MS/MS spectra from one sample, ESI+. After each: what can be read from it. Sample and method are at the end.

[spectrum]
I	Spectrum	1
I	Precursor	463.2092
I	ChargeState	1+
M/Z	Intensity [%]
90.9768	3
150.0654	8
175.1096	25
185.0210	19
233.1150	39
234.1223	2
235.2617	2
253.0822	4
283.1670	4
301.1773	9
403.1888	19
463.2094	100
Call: Likely formula C26H32O6 ([M+Na]+, ion C26H32NaO6+). Class: Prenol lipids. Estimated probability 0.97. tR 655 s.
Peak assignments: 175.1096: C10H16NaO+; 185.0210: C9H6NaO3+; 233.1150: C12H18NaO3+; 283.1670: C17H24NaO2+; 301.1773: C17H26NaO3+; 403.1888: C24H28NaO4+; 463.2094: C26H32NaO6+ precursor

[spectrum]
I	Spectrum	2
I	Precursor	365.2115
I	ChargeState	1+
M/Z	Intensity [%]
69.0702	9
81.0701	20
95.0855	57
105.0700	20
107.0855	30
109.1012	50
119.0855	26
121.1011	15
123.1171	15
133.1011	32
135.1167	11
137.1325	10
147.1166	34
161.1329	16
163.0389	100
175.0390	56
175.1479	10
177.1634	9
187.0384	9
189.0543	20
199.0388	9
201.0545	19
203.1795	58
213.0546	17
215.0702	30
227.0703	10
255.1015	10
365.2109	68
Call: Neutral formula C24H30O4 ([M+H-H2O]+); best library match 7-[(6-hydroxy-5,5,8a-trimethyl-2-methylidene-3,4,4a,6,7,8-hexahydro-1H-naphthalen-1-yl)methoxy]chromen-2-one, SMILES C=C1CCC2C(C)(C)C(O)CCC2(C)C1COc1ccc2ccc(=O)oc2c1. Belongs to Phenylpropanoids and polyketides > Coumarins and derivatives. tR 796 s.
Peak assignments: 69.0702: C5H9+; 81.0701: C6H9+; 95.0855: C7H11+; 105.0700: C8H9+; 107.0855: C8H11+; 109.1012: C8H13+; 119.0855: C9H11+; 121.1011: C9H13+; 123.1171: C9H15+; 133.1011: C10H13+; 135.1167: C10H15+; 137.1325: C10H17+; 147.1166: C11H15+; 161.1329: C12H17+; 163.0389: C9H7O3+; 175.0390: C10H7O3+; 175.1479: C13H19+; 177.1634: C13H21+; 187.0384: C11H7O3+; 189.0543: C11H9O3+; 199.0388: C12H7O3+; 201.0545: C12H9O3+; 203.1795: C15H23+; 213.0546: C13H9O3+; 215.0702: C13H11O3+; 227.0703: C14H11O3+; 255.1015: C16H15O3+; 365.2109: C24H29O3+ precursor

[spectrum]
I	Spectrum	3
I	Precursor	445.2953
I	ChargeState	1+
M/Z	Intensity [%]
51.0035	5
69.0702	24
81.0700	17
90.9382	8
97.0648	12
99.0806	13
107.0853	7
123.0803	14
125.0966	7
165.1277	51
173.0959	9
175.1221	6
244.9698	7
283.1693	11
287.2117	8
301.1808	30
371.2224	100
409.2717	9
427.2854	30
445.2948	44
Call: Ion formula C27H41O5+; adduct and structure open. Class: Steroids and steroid derivatives. Estimated probability 1.00. tR 71 s.
Peak assignments: 69.0702: C5H9+; 81.0700: C6H9+; 97.0648: C6H9O+; 99.0806: C6H11O+; 107.0853: C8H11+; 123.0803: C8H11O+; 125.0966: C8H13O+; 165.1277: C11H17O+; 173.0959: C12H13O+; 283.1693: C19H23O2+; 301.1808: C19H25O3+; 371.2224: C23H31O4+; 427.2854: C27H39O4+; 445.2948: C27H41O5+ precursor

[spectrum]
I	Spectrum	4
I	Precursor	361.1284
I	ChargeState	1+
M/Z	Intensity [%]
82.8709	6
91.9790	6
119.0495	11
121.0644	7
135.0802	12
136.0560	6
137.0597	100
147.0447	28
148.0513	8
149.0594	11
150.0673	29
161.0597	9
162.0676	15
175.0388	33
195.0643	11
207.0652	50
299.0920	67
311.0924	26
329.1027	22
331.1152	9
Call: Ion formula C19H21O7+; adduct and structure open. Estimated probability 1.00. tR 123 s.
Peak assignments: 119.0495: C8H7O+; 121.0644: C8H9O+; 135.0802: C9H11O+; 137.0597: C8H9O2+; 147.0447: C9H7O2+; 149.0594: C9H9O2+; 150.0673: C9H10O2+•; 161.0597: C10H9O2+; 162.0676: C10H10O2+•; 175.0388: C10H7O3+; 195.0643: C10H11O4+; 207.0652: C11H11O4+; 299.0920: C17H15O5+; 311.0924: C18H15O5+; 329.1027: C18H17O6+

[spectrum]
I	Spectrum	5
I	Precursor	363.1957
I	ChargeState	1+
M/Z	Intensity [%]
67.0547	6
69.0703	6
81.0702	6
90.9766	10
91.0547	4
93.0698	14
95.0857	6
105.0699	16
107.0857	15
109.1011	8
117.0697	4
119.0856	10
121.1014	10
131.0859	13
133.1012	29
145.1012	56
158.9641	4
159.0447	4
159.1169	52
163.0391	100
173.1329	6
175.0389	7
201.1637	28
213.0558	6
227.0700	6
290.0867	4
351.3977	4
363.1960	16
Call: Ion formula C24H27O3+; adduct and structure open. Estimated probability 0.99. tR 655 s.
Peak assignments: 67.0547: C5H7+; 69.0703: C5H9+; 81.0702: C6H9+; 93.0698: C7H9+; 95.0857: C7H11+; 105.0699: C8H9+; 107.0857: C8H11+; 109.1011: C8H13+; 117.0697: C9H9+; 119.0856: C9H11+; 121.1014: C9H13+; 131.0859: C10H11+; 133.1012: C10H13+; 145.1012: C11H13+; 159.0447: C10H7O2+; 159.1169: C12H15+; 163.0391: C9H7O3+; 173.1329: C13H17+; 175.0389: C10H7O3+; 201.1637: C15H21+; 227.0700: C14H11O3+; 363.1960: C24H27O3+ precursor

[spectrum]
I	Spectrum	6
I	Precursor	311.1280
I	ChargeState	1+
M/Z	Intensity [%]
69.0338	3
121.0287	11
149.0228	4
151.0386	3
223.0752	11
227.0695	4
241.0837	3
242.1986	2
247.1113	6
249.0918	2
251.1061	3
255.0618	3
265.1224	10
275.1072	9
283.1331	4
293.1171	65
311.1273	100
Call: Ion formula C19H19O4+; adduct and structure open. Class: Tetralins. Estimated probability 1.00. tR 142 s.
Peak assignments: 69.0338: C4H5O+; 121.0287: C7H5O2+; 149.0228: C8H5O3+; 151.0386: C8H7O3+; 223.0752: C15H11O2+; 227.0695: C14H11O3+; 247.1113: C18H15O+; 251.1061: C17H15O2+; 265.1224: C18H17O2+; 275.1072: C19H15O2+; 283.1331: C18H19O3+; 293.1171: C19H17O3+; 311.1273: C19H19O4+ precursor

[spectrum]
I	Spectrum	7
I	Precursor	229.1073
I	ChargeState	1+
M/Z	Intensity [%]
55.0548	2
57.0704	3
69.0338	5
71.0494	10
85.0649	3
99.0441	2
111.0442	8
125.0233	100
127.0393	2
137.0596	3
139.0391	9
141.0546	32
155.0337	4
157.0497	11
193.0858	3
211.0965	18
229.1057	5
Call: C11H16O5, seen as [M+H]+. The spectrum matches LL-P880gamma, CCCC(O)C(O)c1cc(OC)cc(=O)o1 (MSI level 2). Class: Organoheterocyclic compounds / Pyrans. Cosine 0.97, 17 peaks. tR 70 s.
Peak assignments: 55.0548: C4H7+; 57.0704: C4H9+; 69.0338: C4H5O+; 71.0494: C4H7O+; 85.0649: C5H9O+; 99.0441: C5H7O2+; 111.0442: C6H7O2+; 125.0233: C6H5O3+; 127.0393: C6H7O3+; 137.0596: C8H9O2+; 139.0391: C7H7O3+; 141.0546: C7H9O3+; 155.0337: C7H7O4+; 157.0497: C7H9O4+; 193.0858: C11H13O3+; 211.0965: C11H15O4+; 229.1057: C11H17O5+ precursor

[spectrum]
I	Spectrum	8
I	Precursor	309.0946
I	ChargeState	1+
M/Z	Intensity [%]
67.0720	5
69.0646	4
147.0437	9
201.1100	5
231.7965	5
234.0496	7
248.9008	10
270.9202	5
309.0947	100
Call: Unassigned. tR 96 s.

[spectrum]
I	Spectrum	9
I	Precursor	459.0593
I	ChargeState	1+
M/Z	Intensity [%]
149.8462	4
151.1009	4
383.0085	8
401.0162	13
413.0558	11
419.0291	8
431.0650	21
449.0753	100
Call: Unassigned. tR 453 s.

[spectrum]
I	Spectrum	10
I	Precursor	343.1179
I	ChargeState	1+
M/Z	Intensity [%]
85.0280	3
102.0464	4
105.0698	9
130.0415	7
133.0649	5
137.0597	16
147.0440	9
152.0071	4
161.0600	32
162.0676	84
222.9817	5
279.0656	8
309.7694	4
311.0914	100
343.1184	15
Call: Ion formula C19H19O6+; adduct and structure open. Estimated probability 1.00. tR 140 s.
Peak assignments: 105.0698: C8H9+; 133.0649: C9H9O+; 137.0597: C8H9O2+; 147.0440: C9H7O2+; 161.0600: C10H9O2+; 162.0676: C10H10O2+•; 279.0656: C17H11O4+; 311.0914: C18H15O5+; 343.1184: C19H19O6+ precursor

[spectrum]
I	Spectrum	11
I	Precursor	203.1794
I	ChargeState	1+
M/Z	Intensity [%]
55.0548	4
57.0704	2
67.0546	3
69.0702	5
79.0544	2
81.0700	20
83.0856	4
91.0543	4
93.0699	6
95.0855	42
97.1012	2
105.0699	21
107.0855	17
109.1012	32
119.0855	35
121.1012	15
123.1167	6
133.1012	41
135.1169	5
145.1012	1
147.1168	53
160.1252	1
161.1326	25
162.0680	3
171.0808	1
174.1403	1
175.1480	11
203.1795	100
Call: Ion formula C15H23+; adduct and structure open. Estimated probability 1.00. tR 812 s.
Peak assignments: 55.0548: C4H7+; 67.0546: C5H7+; 69.0702: C5H9+; 81.0700: C6H9+; 83.0856: C6H11+; 91.0543: C7H7+; 93.0699: C7H9+; 95.0855: C7H11+; 97.1012: C7H13+; 105.0699: C8H9+; 107.0855: C8H11+; 109.1012: C8H13+; 119.0855: C9H11+; 121.1012: C9H13+; 123.1167: C9H15+; 133.1012: C10H13+; 135.1169: C10H15+; 147.1168: C11H15+; 161.1326: C12H17+; 175.1480: C13H19+; 203.1795: C15H23+ precursor

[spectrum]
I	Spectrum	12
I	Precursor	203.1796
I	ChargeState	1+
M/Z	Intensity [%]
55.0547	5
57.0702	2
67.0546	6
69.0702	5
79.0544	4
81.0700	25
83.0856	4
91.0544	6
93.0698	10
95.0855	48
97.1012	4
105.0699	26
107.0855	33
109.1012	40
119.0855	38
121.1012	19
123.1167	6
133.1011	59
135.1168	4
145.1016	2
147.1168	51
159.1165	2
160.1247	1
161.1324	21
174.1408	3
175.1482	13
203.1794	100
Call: Ion formula C15H23+; adduct and structure open. Estimated probability 1.00. tR 797 s.
Peak assignments: 55.0547: C4H7+; 67.0546: C5H7+; 69.0702: C5H9+; 79.0544: C6H7+; 81.0700: C6H9+; 83.0856: C6H11+; 91.0544: C7H7+; 93.0698: C7H9+; 95.0855: C7H11+; 97.1012: C7H13+; 105.0699: C8H9+; 107.0855: C8H11+; 109.1012: C8H13+; 119.0855: C9H11+; 121.1012: C9H13+; 123.1167: C9H15+; 133.1011: C10H13+; 135.1168: C10H15+; 147.1168: C11H15+; 161.1324: C12H17+; 175.1482: C13H19+; 203.1794: C15H23+ precursor

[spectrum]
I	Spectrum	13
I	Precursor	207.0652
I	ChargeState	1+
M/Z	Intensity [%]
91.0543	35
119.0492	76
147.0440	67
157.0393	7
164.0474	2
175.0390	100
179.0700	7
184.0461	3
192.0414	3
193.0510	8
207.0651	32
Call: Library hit: Sinapic acid; C11H12O5; [M+H-H2O]+; COc1cc(C=CC(=O)O)cc(OC)c1O. (Cinnamic acids and derivatives). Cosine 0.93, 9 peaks. tR 151 s.
Peak assignments: 91.0543: C7H7+ benzyl/tropylium; 119.0492: C8H7O+; 147.0440: C9H7O2+ coumaroyl acylium; 175.0390: C10H7O3+; 179.0700: C10H11O3+; 207.0651: C11H11O4+ precursor

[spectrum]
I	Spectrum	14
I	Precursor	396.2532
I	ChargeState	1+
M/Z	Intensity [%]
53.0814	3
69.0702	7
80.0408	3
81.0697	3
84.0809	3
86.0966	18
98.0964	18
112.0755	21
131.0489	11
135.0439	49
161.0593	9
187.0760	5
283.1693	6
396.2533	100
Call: [M+H]+ of C25H33NO3. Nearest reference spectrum Piperchabamide c, O=C(C=CC=CCCCCCCC=Cc1ccc2c(c1)OCO2)N1CCCCC1; the fit is partial, so an isomer is as likely. Chain, branch and double-bond positions are not determined. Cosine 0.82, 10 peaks. tR 973 s.
Peak assignments: 69.0702: C5H9+; 81.0697: C6H9+; 84.0809: C5H10N+; 86.0966: C5H12N+; 98.0964: C6H12N+; 112.0755: C6H10NO+; 131.0489: C9H7O+; 135.0439: C8H7O2+; 161.0593: C10H9O2+; 187.0760: C12H11O2+; 396.2533: C25H34NO3+ precursor

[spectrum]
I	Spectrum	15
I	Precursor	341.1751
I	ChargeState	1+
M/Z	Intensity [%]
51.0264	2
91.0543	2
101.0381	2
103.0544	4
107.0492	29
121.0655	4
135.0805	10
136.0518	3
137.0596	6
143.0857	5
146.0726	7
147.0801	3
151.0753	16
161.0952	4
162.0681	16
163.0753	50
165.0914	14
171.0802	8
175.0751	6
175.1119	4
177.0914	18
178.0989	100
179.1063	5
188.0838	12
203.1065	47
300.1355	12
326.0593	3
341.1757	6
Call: Ion formula C21H25O4+; adduct and structure open. Estimated probability 1.00. tR 586 s.
Peak assignments: 103.0544: C8H7+; 107.0492: C7H7O+; 135.0805: C9H11O+; 137.0596: C8H9O2+; 143.0857: C11H11+; 151.0753: C9H11O2+; 162.0681: C10H10O2+•; 163.0753: C10H11O2+; 165.0914: C10H13O2+; 171.0802: C12H11O+; 175.0751: C11H11O2+; 175.1119: C12H15O+; 177.0914: C11H13O2+; 178.0989: C11H14O2+•; 179.1063: C11H15O2+; 188.0838: C12H12O2+•; 203.1065: C13H15O2+; 300.1355: C18H20O4+•; 341.1757: C21H25O4+ precursor

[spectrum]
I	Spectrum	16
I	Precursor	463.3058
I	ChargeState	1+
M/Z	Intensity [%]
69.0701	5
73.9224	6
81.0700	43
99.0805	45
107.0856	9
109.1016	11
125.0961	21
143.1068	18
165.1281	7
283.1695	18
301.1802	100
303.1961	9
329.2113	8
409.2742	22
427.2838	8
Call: Neutral formula C27H44O7 ([M+H-H2O]+); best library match Ecdysterone, SMILES C12(C)CCC3C(=CC(=O)C4CC(O)C(O)CC43C)C1(O)CCC2C(C)(O)C(O)CCC(C)(C)O. Compound class: Steroids and steroid derivatives. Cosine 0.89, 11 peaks. tR 40 s.
Peak assignments: 81.0700: C6H9+; 99.0805: C6H11O+; 109.1016: C8H13+; 125.0961: C8H13O+; 143.1068: C8H15O2+; 301.1802: C19H25O3+; 303.1961: C19H27O3+; 329.2113: C21H29O3+; 409.2742: C27H37O3+; 427.2838: C27H39O4+

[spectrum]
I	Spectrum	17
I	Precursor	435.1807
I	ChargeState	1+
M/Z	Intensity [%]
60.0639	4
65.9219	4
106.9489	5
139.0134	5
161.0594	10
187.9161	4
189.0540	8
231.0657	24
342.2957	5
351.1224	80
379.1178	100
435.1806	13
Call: Ion formula C26H27O6+; adduct and structure open. Estimated probability 0.99. tR 938 s.
Peak assignments: 161.0594: C10H9O2+; 189.0540: C11H9O3+; 231.0657: C13H11O4+; 351.1224: C21H19O5+; 379.1178: C22H19O6+; 435.1806: C26H27O6+ precursor
Ranked candidates for C26H26O6 [M+H]+: Lonchocarpic acid, COc1c2c(c(CC=C(C)C)c3oc(=O)c(-c4ccc(O)cc4)c(O)c13)OC(C)(C)C=C2, p=9%; Scandenin, COc1c(CC=C(C)C)c2c(c3oc(=O)c(-c4ccc(O)cc4)c(O)c13)C=CC(C)(C)O2, p=5%; COc1ccc(-c2c(O)c3c(O)c(CC=C(C)C)c4c(c3oc2=O)C=CC(C)(C)O4)cc1 (in silico), p=3%; none of these, p=83%

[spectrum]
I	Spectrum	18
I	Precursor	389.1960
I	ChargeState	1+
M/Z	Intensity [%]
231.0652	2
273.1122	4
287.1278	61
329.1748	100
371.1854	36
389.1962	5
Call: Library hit: 3-(5-hydroxy-2,2,7,8-tetramethyl-6-oxo-7,8-dihydropyrano[3,2-g]chromen-10-yl)hexanoic acid; C22H28O6; [M+H]+; CCCC(CC(=O)O)c1c2c(c(O)c3c1OC(C)C(C)C3=O)C=CC(C)(C)O2. Could also be 3-[(2R,3S)-5-hydroxy-2,3,8,8-tetramethyl-4-oxo-2,3-dihydropyrano[2,3-h]chromen-6-yl]hexanoic acid (CCCC(CC(=O)O)c1c(O)c2c(c3c1OC(C)(C)C=C3)OC(C)C(C)C2=O). tR 831 s.
Peak assignments: 231.0652: C13H11O4+; 273.1122: C16H17O4+; 287.1278: C17H19O4+; 329.1748: C20H25O4+; 371.1854: C22H27O5+; 389.1962: C22H29O6+ precursor

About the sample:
Mass spectrometer: Q Exactive
Preparation in this study: Natural product library plates analysed by LC-MS/MS, Q Exactive, positive ionisation mode.
Material: natural product library plate
Method: Q Exactive, positive mode
Title: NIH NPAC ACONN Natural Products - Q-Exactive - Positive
